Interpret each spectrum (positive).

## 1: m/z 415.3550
55.9054	3.2
104.9924	39.9
119.0855	100.0 [C9H11+]
415.3552	21.0 [C26H48NaO2+ (precursor)]
Identity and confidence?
Composition C26H48NaO2+; not identified further. This ion alone may not settle the call. Estimated probability 0.95. Retention time: 9.2 min.

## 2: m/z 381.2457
107.0855	8.2 [C8H11+]
111.0802	4.3 [C7H11O+]
133.1012	4.6 [C10H13+]
135.1167	4.8 [C10H15+]
149.1321	4.6 [C11H17+]
187.1479	5.1 [C14H19+]
201.1635	5.5 [C15H21+]
281.2262	12.0 [C21H29+]
299.2369	13.0 [C21H31O+]
317.2474	100.0 [C21H33O2+]
What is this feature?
Ion formula probably C22H37O3S+. Estimated probability 0.54. Retention time: 4.4 min.

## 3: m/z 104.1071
58.0656	6.9 [C3H8N+]
60.0812	19.4 [C3H10N+]
62.9295	13.5
78.9973	0.7
97.0077	4.1
104.1070	100.0 [C5H14NO+ (precursor)]
Best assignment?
Composition C5H14NO+; not identified further. Likely class: Organonitrogen compounds. May be an in-source fragment. Estimated probability 1.00. Retention time: 6.9 min.

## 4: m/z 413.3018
116.0343	21.1 [C4H6NO3+]
133.0650	15.2 [C9H9O+]
145.0609	100.0 [C5H9N2O3+]
212.9283	3.2
259.1666	3.2
279.7481	3.5
332.7916	3.2
395.2917	9.3 [C22H39N2O4+]
413.3042	12.0 [C22H41N2O5+ (precursor)]
What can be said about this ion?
Ion formula probably C22H41N2O5+. Estimated probability 0.79. Retention time: 6.3 min.

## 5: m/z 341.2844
57.0705	17.5
71.0859	15.1
81.0701	15.0 [C6H9+]
95.0857	24.1 [C7H11+]
109.1013	20.2 [C8H13+]
121.1012	14.2 [C9H13+]
135.1172	18.8 [C10H15+]
187.1488	15.1 [C14H19+]
213.1642	19.3 [C16H21+]
323.2737	100.0 [C24H35+]
Which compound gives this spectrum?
C24H40O3, seen as [M+H-2H2O]+. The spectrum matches Lithocholic acid, CC(CCC(=O)O)C1CCC2C3CCC4CC(O)CCC4(C)C3CCC12C (MSI level 2). Class: Steroids and steroid derivatives. Retention time: 6.8 min.

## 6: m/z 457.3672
95.0855	59.8 [C7H11+]
99.0804	59.6 [C6H11O+]
121.1012	100.0 [C9H13+]
127.0753	51.3
133.1011	45.7 [C10H13+]
135.1166	54.0 [C10H15+]
147.1170	59.9 [C11H15+]
189.1636	78.4 [C14H21+]
207.1741	48.1 [C14H23O+]
457.3734	53.9
Best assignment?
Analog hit: 22-Hydoxy-2-hopen-1-one | CC(C)(O)C1CCC2(C)C1CCC1(C)C2CCC2C3(C)C(=O)C=CC(C)(C)C3CCC21C | [M+H]+ | delta +15.9949 | +O. 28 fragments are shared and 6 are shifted. Ion C30H49O3+, neutral C30H48O3. Reads as an extra oxygen (hydroxylated or oxidized form). The formula is firmer than the structure. Retention time: 5.6 min.

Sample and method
Source given for the study: environmental samples
Mass spectrometer: Q Exactive
Method: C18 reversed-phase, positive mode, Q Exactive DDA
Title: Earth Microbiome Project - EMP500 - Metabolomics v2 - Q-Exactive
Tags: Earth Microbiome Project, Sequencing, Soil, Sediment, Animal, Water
